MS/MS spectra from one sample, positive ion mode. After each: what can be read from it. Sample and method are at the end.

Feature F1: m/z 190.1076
190.1074   89 C8H16NO4+ precursor
172.1335   32
172.0970   35 C8H14NO3+ loss of H2O
158.1166   14
158.0812   24 C7H12NO3+ loss of CH4O
154.0864   12 C8H12NO2+ loss of 2 H2O
140.0707   24 C7H10NO2+ loss of CH6O2
132.1020   42 C6H14NO2+ loss of C2H2O2
130.0860   16 C6H12NO2+ loss of C2H4O2
128.1068   16 C7H14NO+ loss of CH2O3
128.0707   57 C6H10NO2+ loss of C2H6O2
116.1070   100 C6H14NO+ loss of C2H2O3
116.0704   12 C5H10NO2+ loss of C3H6O2
112.0757   39 C6H10NO+ loss of C2H6O3
111.0441   13 C6H7O2+ loss of C2H9NO2
110.0601   10 C6H8NO+ loss of C2H8O3
100.0760   13 C5H10NO+ loss of C3H6O3
98.0599   14 C5H8NO+ loss of C3H8O3
97.0647   18 C6H9O+ loss of C2H7NO3
88.0758   29 C4H10NO+ loss of C4H6O3
86.0602   11 C4H8NO+ loss of C4H8O3
83.0494   14 C5H7O+ loss of C3H9NO3
Call: Composition C8H16NO4+; not identified further. Estimated probability 1.00. It comes off at 0.7 min.

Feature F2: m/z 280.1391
262.1279   100 C11H20NO6+ loss of H2O
262.1054   5
248.1129   38 C10H18NO6+ loss of CH4O
244.1176   33 C11H18NO5+ loss of 2 H2O
230.1021   20 C10H16NO5+ loss of CH6O2
226.1078   11 C11H16NO4+ loss of 3 H2O
212.0915   17 C10H14NO4+ loss of CH8O3
195.0649   5 C10H11O4+ loss of CH11NO3
194.1175   6
194.0811   6 C10H12NO3+ loss of CH10O4
160.0968   17 C7H14NO3+ loss of C4H8O4
152.0710   11 C8H10NO2+ loss of C3H12O5
149.0596   14 C9H9O2+ loss of C2H13NO5
142.0868   5 C7H12NO2+ loss of C4H10O5
139.0388   6 C7H7O3+ loss of C4H15NO4
129.0547   6 C6H9O3+ loss of C5H13NO4
124.0756   12 C7H10NO+ loss of C4H12O6
116.0706   6 C5H10NO2+ loss of C6H12O5
111.0446   8 C6H7O2+ loss of C5H15NO5
104.0708   5 C4H10NO2+ loss of C7H12O5
100.0758   5 C5H10NO+ loss of C6H12O6
98.0602   6 C5H8NO+ loss of C6H14O6
Call: C11H22NO7+; most likely C11H21NO7 as [M+H]+. No structure assigned. Estimated probability 0.83. It comes off at 0.7 min.

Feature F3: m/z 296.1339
278.1233   100 C11H20NO7+ loss of H2O
264.1063   17
260.1125   22 C11H18NO6+ loss of 2 H2O
246.0970   10 C10H16NO6+ loss of CH6O2
242.1029   11 C11H16NO5+ loss of 3 H2O
228.0874   5 C10H14NO5+ loss of CH8O3
165.0550   13 C9H9O3+ loss of C2H13NO5
139.0391   5 C7H7O3+ loss of C4H15NO5
136.0763   4 C8H10NO+ loss of C3H12O7
130.0863   14 C6H12NO2+ loss of C5H10O6
127.0391   4 C6H7O3+ loss of C5H15NO5
123.0441   11 C7H7O2+ loss of C4H15NO6
116.0705   38 C5H10NO2+ loss of C6H12O6
110.0599   4 C6H8NO+ loss of C5H14O7
102.0553   5 C4H8NO2+ loss of C7H14O6
99.0442   10 C5H7O2+ loss of C6H15NO6
98.0601   13 C5H8NO+ loss of C6H14O7
97.0284   5 C5H5O2+ loss of C6H17NO6
94.0653   5 C6H8N+
88.0758   6 C4H10NO+
87.0441   6 C4H7O2+
84.0448   4 C4H6NO+
Call: C11H22NO8+; most likely C11H21NO8 as [M+H]+. No structure assigned. Estimated probability 0.94. It comes off at 0.7 min.

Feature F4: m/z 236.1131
236.1116   25 C9H18NO6+ precursor
230.9514   11
230.8816   9
218.1014   44 C9H16NO5+ loss of H2O
212.9399   20
200.0913   18 C9H14NO4+ loss of 2 H2O
194.9248   11
183.0654   9 C9H11O4+ loss of 2 H2O + NH3
182.0813   13 C9H12NO3+ loss of 3 H2O
168.0650   9 C8H10NO3+ loss of CH8O3
165.0549   7 C9H9O3+ loss of H9NO3
159.0654   100 C7H11O4+ loss of C2H7NO2
158.0815   11 C7H12NO3+ loss of C2H6O3
138.0550   18 C7H8NO2+ loss of C2H10O4
126.0549   15 C6H8NO2+ loss of C3H10O4
111.0438   9 C6H7O2+ loss of C3H11NO4
99.0440   8 C5H7O2+ loss of C4H11NO4
98.0600   9 C5H8NO+ loss of C4H10O5
97.0284   13 C5H5O2+ loss of C4H13NO4
85.0285   7 C4H5O2+ loss of C5H13NO4
84.9598   12
84.0446   10 C4H6NO+ loss of C5H12O5
Call: C9H18NO6+; most likely C9H17NO6 as [M+H]+. No structure assigned. Estimated probability 0.86. It comes off at 0.7 min.
Ranked candidates for C9H17NO6 [M+H]+: CC(=O)NCC1OC(CO)C(O)C(O)C1O: 6%; COC1C(O)C(CO)OC(O)C1NC(C)=O: 4%; COC1C(CO)OC(O)C(NC(C)=O)C1O: 3%; COCC1OC(O)C(NC(C)=O)C(O)C1O: 3%; none of these: 84%

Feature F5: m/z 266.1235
248.1128   100 C10H18NO6+ loss of H2O
234.0964   20 C9H16NO6+ loss of CH4O
230.1025   35 C10H16NO5+ loss of 2 H2O
216.0867   7 C9H14NO5+ loss of CH6O2
213.0759   6 C10H13O5+ loss of 2 H2O + NH3
212.0919   16 C10H14NO4+ loss of 3 H2O
198.0762   6 C9H12NO4+ loss of CH8O3
195.0648   5 C10H11O4+ loss of H9NO3
194.0813   5 C10H12NO3+ loss of H8O4
170.0813   6 C8H12NO3+ loss of C2H8O4
153.0551   6 C8H9O3+ loss of C2H11NO4
152.0710   6 C8H10NO2+ loss of C2H10O5
146.0816   6 C6H12NO3+ loss of C4H8O4
138.0554   6 C7H8NO2+ loss of C3H12O5
134.0604   6 C8H8NO+ loss of C2H12O6
126.0550   5 C6H8NO2+ loss of C4H12O5
125.0237   6 C6H5O3+ loss of C4H15NO4
111.0441   5 C6H7O2+ loss of C4H13NO5
110.0602   10 C6H8NO+ loss of C4H12O6
104.0707   6 C4H10NO2+ loss of C6H10O5
97.0286   6 C5H5O2+ loss of C5H15NO5
83.0492   6 C5H7O+ loss of C5H13NO6
Call: C10H20NO7+; most likely C10H19NO7 as [M+H]+. No structure assigned. Estimated probability 0.95. It comes off at 0.7 min.

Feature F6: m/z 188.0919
188.0920   18 C8H14NO4+ precursor
170.0813   47 C8H12NO3+ loss of H2O
152.0708   10 C8H10NO2+ loss of 2 H2O
146.0812   8 C6H12NO3+ loss of C2H2O
129.0547   8 C6H9O3+ loss of C2H5NO
128.0706   100 C6H10NO2+ loss of C2H4O2
126.0550   37 C6H8NO2+ loss of C2H6O2
111.0441   73 C6H7O2+ loss of C2H7NO2
110.0601   24 C6H8NO+ loss of C2H6O3
100.0757   5 C5H10NO+ loss of C3H4O3
98.0601   9 C5H8NO+ loss of C3H6O3
86.0602   12 C4H8NO+ loss of C4H6O3
86.0363   5
85.0285   23 C4H5O2+ loss of C4H9NO2
84.0446   42 C4H6NO+ loss of C4H8O3
83.0493   40 C5H7O+ loss of C3H7NO3
82.0653   13 C5H8N+ loss of C3H6O4
Call: Composition C8H14NO4+; not identified further. Likely class: Organooxygen compounds. Estimated probability 1.00. It comes off at 0.7 min.

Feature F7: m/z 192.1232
192.1231   65 C8H18NO4+ precursor
174.1126   30 C8H16NO3+ loss of H2O
174.0773   4
160.0970   4 C7H14NO3+ loss of CH4O
156.1021   6 C8H14NO2+ loss of 2 H2O
156.0658   7
142.0865   6 C7H12NO2+ loss of CH6O2
133.0647   5
126.0549   6 C6H8NO2+ loss of C2H10O2
118.0862   100 C5H12NO2+ loss of C3H6O2
116.0705   5 C5H10NO2+ loss of C3H8O2
114.0551   10 C5H8NO2+ loss of C3H10O2
113.0598   5 C6H9O2+ loss of C2H9NO2
112.0757   14 C6H10NO+ loss of C2H8O3
104.0705   5 C4H10NO2+ loss of C4H8O2
100.0757   6 C5H10NO+ loss of C3H8O3
99.0441   11 C5H7O2+ loss of C3H11NO2
98.0601   15 C5H8NO+ loss of C3H10O3
97.0285   6 C5H5O2+ loss of C3H13NO2
88.0758   7 C4H10NO+ loss of C4H8O3
86.0601   7 C4H8NO+ loss of C4H10O3
84.0809   5 C5H10N+ loss of C3H8O4
Call: C8H18NO4+; most likely C8H17NO4 as [M+H]+. No structure assigned. Estimated probability 0.91. It comes off at 0.7 min.

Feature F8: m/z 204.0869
204.0858   16 C8H14NO5+ precursor
198.9924   5
186.0761   19 C8H12NO4+ loss of H2O
180.9823   6
168.1019   5
168.0655   26 C8H10NO3+ loss of 2 H2O
162.0764   6 C6H12NO4+ loss of C2H2O
146.9614   5
144.0655   48 C6H10NO3+ loss of C2H4O2
138.0549   100 C7H8NO2+ loss of CH6O3
128.9508   6
128.0705   5 C6H10NO2+ loss of C2H4O3
127.0391   8 C6H7O3+ loss of C2H7NO2
126.0550   61 C6H8NO2+ loss of C2H6O3
114.0548   5 C5H8NO2+ loss of C3H6O3
111.0442   11 C6H7O2+ loss of C2H7NO3
109.0286   8 C6H5O2+ loss of C2H9NO3
98.0600   18 C5H8NO+ loss of C3H6O4
97.0286   9 C5H5O2+ loss of C3H9NO3
96.0444   17 C5H6NO+ loss of C3H8O4
84.0445   28 C4H6NO+ loss of C4H8O4
83.0493   6 C5H7O+ loss of C3H7NO4
Call: Composition C8H14NO5+; not identified further. Estimated probability 1.00. It comes off at 0.7 min.

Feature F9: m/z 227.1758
227.1754   45 C12H23N2O2+ precursor
209.1649   33 C12H21N2O+ loss of H2O
100.1121   100 C6H14N+ loss of C6H9NO2
Call: Composition C12H23N2O2+; not identified further. Estimated probability 1.00. It comes off at 0.8 min.

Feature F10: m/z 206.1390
206.1386   100 C9H20NO4+ precursor
188.1281   19 C9H18NO3+ loss of H2O
188.0919   32
170.0812   66
152.0706   9
146.0813   12 C6H12NO3+ loss of C3H8O
132.1019   76 C6H14NO2+ loss of C3H6O2
128.0706   66 C6H10NO2+ loss of C3H10O2
126.0913   33 C7H12NO+ loss of C2H8O3
126.0550   29 C6H8NO2+ loss of C3H12O2
118.0862   17 C5H12NO2+ loss of C4H8O2
113.0597   9 C6H9O2+ loss of C3H11NO2
112.0757   11 C6H10NO+ loss of C3H10O3
111.0441   44 C6H7O2+ loss of C3H13NO2
110.0599   14 C6H8NO+ loss of C3H12O3
100.0756   9 C5H10NO+ loss of C4H10O3
99.0441   10 C5H7O2+ loss of C4H13NO2
88.0758   44 C4H10NO+ loss of C5H10O3
85.0285   12 C4H5O2+ loss of C5H15NO2
84.0446   22 C4H6NO+ loss of C5H14O3
83.0493   22 C5H7O+ loss of C4H13NO3
82.0652   9 C5H8N+ loss of C4H12O4
Call: Composition C9H20NO4+; not identified further. Estimated probability 1.00. It comes off at 0.8 min.

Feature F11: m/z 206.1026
206.1019   18 C8H16NO5+ precursor
188.1280   25
188.0917   39 C8H14NO4+ loss of H2O
170.0812   94 C8H12NO3+ loss of 2 H2O
152.0702   11 C8H10NO2+ loss of 3 H2O
146.0812   11 C6H12NO3+ loss of C2H4O2
132.1019   100 C6H14NO2+ loss of C2H2O3
128.0706   80 C6H10NO2+ loss of C2H6O3
126.0914   37 C7H12NO+ loss of CH4O4
126.0550   35 C6H8NO2+ loss of C2H8O3
118.0862   27 C5H12NO2+ loss of C3H4O3
114.0914   13 C6H12NO+ loss of C2H4O4
113.0597   11 C6H9O2+ loss of C2H7NO3
112.0757   14 C6H10NO+ loss of C2H6O4
111.0441   60 C6H7O2+ loss of C2H9NO3
110.0601   21 C6H8NO+ loss of C2H8O4
100.0755   11 C5H10NO+ loss of C3H6O4
88.0758   55 C4H10NO+ loss of C4H6O4
85.0285   19 C4H5O2+ loss of C4H11NO3
84.0445   23 C4H6NO+ loss of C4H10O4
83.0493   25 C5H7O+ loss of C3H9NO4
82.0652   11 C5H8N+ loss of C3H8O5
Call: C8H16NO5+; most likely C8H15NO5 as [M+H]+. No structure assigned. Estimated probability 0.93. It comes off at 0.8 min.

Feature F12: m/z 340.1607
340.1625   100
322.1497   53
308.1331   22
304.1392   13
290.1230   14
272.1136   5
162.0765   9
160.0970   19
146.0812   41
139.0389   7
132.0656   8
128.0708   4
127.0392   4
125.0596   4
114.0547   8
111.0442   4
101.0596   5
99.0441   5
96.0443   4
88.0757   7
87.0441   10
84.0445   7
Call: Not annotated. It comes off at 0.8 min.

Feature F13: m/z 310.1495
310.1487   92 C12H24NO8+ precursor
292.1387   100 C12H22NO7+ loss of H2O
278.1234   34 C11H20NO7+ loss of CH4O
274.1284   30 C12H20NO6+ loss of 2 H2O
260.1125   18 C11H18NO6+ loss of CH6O2
256.1181   11 C12H18NO5+ loss of 3 H2O
242.1026   10 C11H16NO5+ loss of CH8O3
224.0919   8 C11H14NO4+ loss of CH10O4
165.0543   15 C9H9O3+ loss of C3H15NO5
146.0810   16 C6H12NO3+ loss of C6H12O5
139.0388   7 C7H7O3+ loss of C5H17NO5
131.0702   9 C6H11O3+ loss of C6H13NO5
130.0863   37 C6H12NO2+ loss of C6H12O6
127.0389   7 C6H7O3+ loss of C6H17NO5
116.0706   26 C5H10NO2+ loss of C7H14O6
115.0390   7 C5H7O3+ loss of C7H17NO5
113.0597   7 C6H9O2+ loss of C6H15NO6
111.0441   9 C6H7O2+ loss of C6H17NO6
99.0443   7 C5H7O2+
98.0602   14 C5H8NO+
87.0441   20 C4H7O2+
85.0284   7 C4H5O2+
Call: C12H24NO8+; most likely C12H23NO8 as [M+H]+. No structure assigned. Estimated probability 0.97. It comes off at 0.9 min.

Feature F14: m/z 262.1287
262.1282   100 C11H20NO6+ precursor
244.1176   31 C11H18NO5+ loss of H2O
230.1025   14 C10H16NO5+ loss of CH4O
226.1079   6 C11H16NO4+ loss of 2 H2O
216.1019   10
212.0919   29 C10H14NO4+ loss of CH6O2
209.0450   6
194.0814   6 C10H12NO3+ loss of CH8O3
170.0806   4 C8H12NO3+ loss of C3H8O3
169.0494   4 C8H9O4+ loss of C3H11NO2
166.0865   4 C9H12NO2+ loss of C2H8O4
160.0976   5 C7H14NO3+ loss of C4H6O3
152.0708   4 C8H10NO2+ loss of C3H10O4
148.0756   10 C9H10NO+ loss of C2H10O5
140.0710   5 C7H10NO2+ loss of C4H10O4
126.0552   13 C6H8NO2+ loss of C5H12O4
125.0595   4 C7H9O2+ loss of C4H11NO4
110.0607   5 C6H8NO+ loss of C5H12O5
98.0601   10 C5H8NO+ loss of C6H12O5
84.0445   6 C4H6NO+ loss of C7H14O5
83.0493   5 C5H7O+ loss of C6H13NO5
82.0654   4 C5H8N+ loss of C6H12O6
Call: Composition C11H20NO6+; not identified further. Estimated probability 0.98. It comes off at 0.9 min.

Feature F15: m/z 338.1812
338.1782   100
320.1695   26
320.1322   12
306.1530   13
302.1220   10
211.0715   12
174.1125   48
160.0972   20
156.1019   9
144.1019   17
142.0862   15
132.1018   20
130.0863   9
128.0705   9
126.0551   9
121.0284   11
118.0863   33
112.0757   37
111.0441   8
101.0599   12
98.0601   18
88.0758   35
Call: No confident match or formula. It comes off at 0.9 min.

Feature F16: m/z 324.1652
307.1291   12
306.1547   86 C13H24NO7+ loss of H2O
292.1390   97 C12H22NO7+ loss of CH4O
288.1429   20 C13H22NO6+ loss of 2 H2O
280.1626   13
274.1290   33 C12H20NO6+ loss of CH6O2
224.0918   12 C11H14NO4+ loss of C2H12O4
160.0972   22 C7H14NO3+ loss of C6H12O5
146.0814   13 C6H12NO3+ loss of C7H14O5
144.1019   14 C7H14NO2+ loss of C6H12O6
139.0390   13 C7H7O3+ loss of C6H19NO5
138.0553   7 C7H8NO2+ loss of C6H18O6
130.0863   100 C6H12NO2+ loss of C7H14O6
127.0389   17 C6H7O3+ loss of C7H19NO5
116.0708   21 C5H10NO2+
113.0599   11 C6H9O2+
99.0440   13 C5H7O2+
98.0600   30 C5H8NO+
88.0758   14 C4H10NO+
87.0442   31 C4H7O2+
85.0285   14 C4H5O2+
84.0445   12 C4H6NO+
Call: Composition C13H26NO8+; not identified further. Likely class: Organooxygen compounds. Estimated probability 1.00. It comes off at 0.9 min.

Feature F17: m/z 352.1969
335.1250   18
334.1872   21 C15H28NO7+ loss of H2O
334.1380   22
308.1604   16
225.0884   20
216.0988   91
188.1283   41 C9H18NO3+ loss of C6H12O5
179.0334   20 C9H7O4+ loss of C6H23NO4
174.1129   100 C8H16NO3+ loss of C7H14O5
170.0810   17 C8H12NO3+ loss of C7H18O5
132.1022   19 C6H14NO2+
128.0710   16 C6H10NO2+
126.0548   20 C6H8NO2+
114.0909   17 C6H12NO+
114.0550   18 C5H8NO2+
112.0756   43 C6H10NO+
110.0599   19 C6H8NO+
99.0442   19 C5H7O2+
98.0601   32 C5H8NO+
88.0759   38 C4H10NO+
86.0968   18 C5H12N+
82.0649   16 C5H8N+
Call: Ion formula probably C15H30NO8+. Estimated probability 0.70. It comes off at 0.9 min.

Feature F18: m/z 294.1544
276.1451   100 C12H22NO6+ loss of H2O
276.0885   11
262.1295   61 C11H20NO6+ loss of CH4O
258.1345   43 C12H20NO5+ loss of 2 H2O
244.1187   40 C11H18NO5+ loss of CH6O2
234.1129   14
226.1078   45 C11H16NO4+ loss of CH8O3
169.0498   13
148.0757   43 C9H10NO+ loss of C3H14O6
138.0914   11 C8H12NO+ loss of C4H12O6
138.0549   29 C7H8NO2+ loss of C5H16O5
128.0707   11 C6H10NO2+ loss of C6H14O5
127.0393   13 C6H7O3+ loss of C6H17NO4
124.0758   12 C7H10NO+ loss of C5H14O6
116.0703   11 C5H10NO2+ loss of C7H14O5
111.0439   25 C6H7O2+ loss of C6H17NO5
110.0604   14 C6H8NO+ loss of C6H16O6
101.0600   23 C5H9O2+ loss of C7H15NO5
99.0444   17 C5H7O2+ loss of C7H17NO5
95.0492   12 C6H7O+ loss of C6H17NO6
86.0602   11 C4H8NO+
83.0494   12 C5H7O+
Call: C12H24NO7+; most likely C12H23NO7 as [M+H]+. No structure assigned. Estimated probability 0.85. It comes off at 1.0 min.

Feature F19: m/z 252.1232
252.1235   100 C13H18NO4+ precursor
235.1086   1
234.1477   1
234.1137   3
234.0760   2
206.1178   3 C12H16NO2+ loss of CH2O2
206.0805   1 C11H12NO3+ loss of C2H6O
199.0606   3
192.1022   3 C11H14NO2+ loss of C2H4O2
185.0441   1
180.1018   11 C10H14NO2+ loss of C3H4O2
178.0860   1 C10H12NO2+ loss of C3H6O2
177.1157   1
164.1067   1 C10H14NO+ loss of C3H4O3
162.0914   1 C10H12NO+ loss of C3H6O3
157.0488   1 C7H9O4+ loss of C6H9N
139.0387   1 C7H7O3+ loss of C6H11NO
133.0639   1 C9H9O+ loss of C4H9NO3
127.0390   20 C6H7O3+ loss of C7H11NO
115.0385   1 C5H7O3+ loss of C8H11NO
111.0442   2 C6H7O2+ loss of C7H11NO2
97.0289   1 C5H5O2+ loss of C8H13NO2
Call: Composition C13H18NO4+; not identified further. Estimated probability 1.00. It comes off at 1.0 min.

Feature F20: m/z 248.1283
248.1277   100 C14H18NO3+ precursor
230.1169   2 C14H16NO2+ loss of H2O
220.0965   1 C12H14NO3+ loss of C2H4
216.0291   1
204.1139   1 C13H16O2+•
202.0859   1 C12H12NO2+ loss of C2H6O
126.0546   1 C6H8NO2+ loss of C8H10O
124.0759   1 C7H10NO+ loss of C7H8O2
Call: Composition C14H18NO3+; not identified further. Estimated probability 0.97. It comes off at 1.2 min.

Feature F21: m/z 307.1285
307.1296   100 C15H19N2O5+ precursor
290.1066   1
289.1504   1
289.1181   15 C15H17N2O4+ loss of H2O
289.0822   3
271.1070   4 C15H15N2O3+ loss of 2 H2O
263.1393   3 C14H19N2O3+ loss of CO2
263.1046   1
261.1234   1 C14H17N2O3+ loss of CH2O2
261.0871   1 C13H13N2O4+ loss of C2H6O
245.1289   3 C14H17N2O2+ loss of CH2O3
217.0980   1 C12H13N2O2+ loss of C3H6O3
179.0350   1 C9H7O4+ loss of C6H12N2O
176.1069   1 C11H14NO+ loss of C4H5NO4
169.0496   1 C8H9O4+ loss of C7H10N2O
151.0399   1 C8H7O3+ loss of C7H12N2O2
149.0599   1 C9H9O2+ loss of C6H10N2O3
139.0388   1 C7H7O3+ loss of C8H12N2O2
111.0443   1 C6H7O2+ loss of C9H12N2O3
99.0443   2 C5H7O2+
87.0442   2 C4H7O2+
85.0285   1 C4H5O2+
Call: Composition C15H19N2O5+; not identified further. Estimated probability 0.99. It comes off at 1.2 min.

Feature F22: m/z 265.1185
265.1199   100 C13H17N2O4+ precursor
247.1075   28 C13H15N2O3+ loss of H2O
247.0719   1
230.0811   1 C13H12NO3+ loss of H2O + NH3
229.0976   1 C13H13N2O2+ loss of 2 H2O
221.1290   2 C12H17N2O2+ loss of CO2
219.1138   4 C12H15N2O2+ loss of CH2O2
204.1018   2 C12H14NO2+ loss of CH3NO2
203.1184   2 C12H15N2O+ loss of CH2O3
Call: Composition C13H17N2O4+; not identified further. Estimated probability 1.00. It comes off at 1.2 min.

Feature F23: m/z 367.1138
367.1122   100 C16H19N2O8+ precursor
350.1323   32
350.0885   6 C16H16NO8+ loss of NH3
349.1409   28
349.1036   67 C16H17N2O7+ loss of H2O
332.1168   8
331.0916   13 C16H15N2O6+ loss of 2 H2O
323.1590   7
321.1440   8
321.1071   31 C15H17N2O6+ loss of CH2O2
305.1497   6
305.1154   9
304.0814   7 C15H14NO6+ loss of CH5NO2
303.1293   10
303.0956   28 C12H17NO8+•
293.1148   7
260.0919   11 C14H14NO4+ loss of C2H5NO4
257.0904   5
250.1071   6 C13H16NO4+ loss of C3H3NO4
232.9353   6
204.1038   5
138.0553   6 C7H8NO2+
Call: Composition C16H19N2O8+; not identified further. Estimated probability 0.94. It comes off at 1.3 min.

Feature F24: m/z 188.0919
188.0922   10 C8H14NO4+ precursor
156.0656   41 C7H10NO3+ loss of CH4O
146.0812   81 C6H12NO3+ loss of C2H2O
128.0706   100 C6H10NO2+ loss of C2H4O2
114.0550   43 C5H8NO2+ loss of C3H6O2
96.0444   14 C5H6NO+ loss of C3H8O3
86.0602   17 C4H8NO+ loss of C4H6O3
82.0289   4 C4H4NO+ loss of C4H10O3
Call: Composition C8H14NO4+; not identified further. Likely class: Organooxygen compounds. Estimated probability 1.00. It comes off at 1.5 min.

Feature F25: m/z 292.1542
292.1550   100 C16H22NO4+ precursor
275.1408   1
275.1035   1
274.1444   3 C16H20NO3+ loss of H2O
274.1085   2
274.0775   1
256.1730   1
256.1335   1 C16H18NO2+ loss of 2 H2O
248.1295   1
246.1492   1 C15H20NO2+ loss of CH2O2
246.1136   2 C14H16NO3+ loss of C2H6O
246.0741   1
232.1331   1 C14H18NO2+ loss of C2H4O2
228.1030   1 C14H14NO2+ loss of C2H8O2
206.1173   1 C12H16NO2+ loss of C4H6O2
202.0874   1
192.1373   1
192.1012   1 C11H14NO2+ loss of C5H8O2
104.9326   1
100.0824   1
98.0604   1 C5H8NO+ loss of C11H14O3
95.0491   1 C6H7O+ loss of C10H15NO3
Call: Composition C16H22NO4+; not identified further. Estimated probability 1.00. It comes off at 1.6 min.

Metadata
Source given for the study: environmental samples
Acquired on: Q Exactive
Sample: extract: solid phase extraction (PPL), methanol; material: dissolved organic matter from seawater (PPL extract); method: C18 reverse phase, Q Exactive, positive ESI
Title: Lab ETNP 2017 and 2018
Repository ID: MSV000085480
